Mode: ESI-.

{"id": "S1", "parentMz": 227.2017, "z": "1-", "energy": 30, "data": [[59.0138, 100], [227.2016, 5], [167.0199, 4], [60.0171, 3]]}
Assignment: Ion C14H27O2-, likely [M-H]- of C14H28O2; structure open. Observed at 825 s.
Candidates for C14H28O2 [M-H]-, with the chance of each: 45% Dodecyl acetate, CCCCCCCCCCCCOC(C)=O | 55% not listed

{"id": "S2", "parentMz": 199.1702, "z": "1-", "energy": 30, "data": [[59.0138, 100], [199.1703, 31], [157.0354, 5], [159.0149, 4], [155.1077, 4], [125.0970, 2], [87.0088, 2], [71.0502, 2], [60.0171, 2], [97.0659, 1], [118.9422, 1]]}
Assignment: Ion C12H23O2-, likely [M-H]- of C12H24O2; structure open. Observed at 835 s.
Candidates for C12H24O2 [M-H]-, with the chance of each: 30% Decyl acetate, CCCCCCCCCCOC(C)=O | 5% Methyl undecanoate, CCCCCCCCCCC(=O)OC | 4% Ethyl decanoate, CCCCCCCCCC(=O)OCC | 3% Octyl isobutyrate, CCCCCCCCOC(=O)C(C)C | 58% not listed

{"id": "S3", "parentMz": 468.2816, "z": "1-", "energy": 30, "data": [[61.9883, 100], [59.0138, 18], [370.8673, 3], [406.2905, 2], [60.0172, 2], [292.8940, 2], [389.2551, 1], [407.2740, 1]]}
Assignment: Precursor ion composition C21H42NO10-; no structure assigned. Observed at 831 s.

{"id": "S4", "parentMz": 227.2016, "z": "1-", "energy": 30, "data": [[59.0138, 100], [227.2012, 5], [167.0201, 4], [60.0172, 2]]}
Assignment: Ion C14H27O2-, likely [M-H]- of C14H28O2; structure open. Observed at 836 s.
Candidates for C14H28O2 [M-H]-, with the chance of each: 45% Dodecyl acetate, CCCCCCCCCCCCOC(C)=O | 55% not listed

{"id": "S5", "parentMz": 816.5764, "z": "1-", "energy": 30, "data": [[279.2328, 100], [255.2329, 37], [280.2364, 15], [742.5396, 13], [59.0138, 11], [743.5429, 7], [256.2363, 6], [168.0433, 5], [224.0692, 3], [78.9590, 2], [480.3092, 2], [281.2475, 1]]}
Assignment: Head-group and chain ions give phosphatidylcholine: PC 16:0_18:2, C42H80NO8P, [M+CH3COO]-. Observed at 834 s.

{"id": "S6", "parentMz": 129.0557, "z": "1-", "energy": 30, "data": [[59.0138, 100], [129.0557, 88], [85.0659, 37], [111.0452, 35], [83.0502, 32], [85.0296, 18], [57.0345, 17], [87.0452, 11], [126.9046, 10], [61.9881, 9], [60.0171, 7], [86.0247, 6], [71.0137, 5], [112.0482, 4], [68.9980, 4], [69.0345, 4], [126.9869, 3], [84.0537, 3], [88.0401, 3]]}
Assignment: Ion formula C6H9O3-; adduct and structure open. Class: Lactones. Observed at 829 s.

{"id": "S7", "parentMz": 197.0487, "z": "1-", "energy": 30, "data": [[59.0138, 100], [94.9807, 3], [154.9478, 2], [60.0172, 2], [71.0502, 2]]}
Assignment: Level 4: C6H14O5S | [M-H]-. Observed at 839 s.

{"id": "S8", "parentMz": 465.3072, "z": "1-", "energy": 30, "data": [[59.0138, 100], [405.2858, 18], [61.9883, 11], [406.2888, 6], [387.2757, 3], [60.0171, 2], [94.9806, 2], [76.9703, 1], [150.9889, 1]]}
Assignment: The ion is best explained as C23H45O9-. Observed at 838 s.

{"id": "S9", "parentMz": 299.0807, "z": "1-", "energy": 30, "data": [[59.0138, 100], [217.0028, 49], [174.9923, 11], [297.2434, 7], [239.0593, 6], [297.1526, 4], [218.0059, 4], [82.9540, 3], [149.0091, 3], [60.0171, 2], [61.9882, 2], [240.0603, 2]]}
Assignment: Level 4: C10H19O8S-. Observed at 834 s.

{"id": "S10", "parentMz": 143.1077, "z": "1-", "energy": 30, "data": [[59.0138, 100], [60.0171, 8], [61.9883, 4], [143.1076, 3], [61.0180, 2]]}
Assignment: Ion C8H15O2-, likely [M-H]- of C8H16O2; structure open. Observed at 825 s.
Candidates for C8H16O2 [M-H]-, with the chance of each: 26% Hexyl acetate, CCCCCCOC(C)=O | 74% not listed

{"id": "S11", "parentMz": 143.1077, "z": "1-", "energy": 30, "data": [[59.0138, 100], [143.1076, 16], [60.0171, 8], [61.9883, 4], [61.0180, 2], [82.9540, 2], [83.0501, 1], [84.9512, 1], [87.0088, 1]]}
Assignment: Ion C8H15O2-, likely [M-H]- of C8H16O2; structure open. Observed at 836 s.
Candidates for C8H16O2 [M-H]-, with the chance of each: 26% Hexyl acetate, CCCCCCOC(C)=O | 74% not listed

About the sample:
Species: Homo sapiens
Acquired on: Thermo Q Exactive Orbitrap
Preparation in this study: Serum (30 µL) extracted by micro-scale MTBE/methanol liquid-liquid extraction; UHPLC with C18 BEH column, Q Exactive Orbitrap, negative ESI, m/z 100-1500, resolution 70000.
Sample: material: blood serum; clinical group: treatment-resistant depression; treatment: D; sample source: Blood serum; chromatography: Reversed phase; ACQUITY UPLC BEH C18 (50 x 2.1 mm, 1.7 µm)
Title: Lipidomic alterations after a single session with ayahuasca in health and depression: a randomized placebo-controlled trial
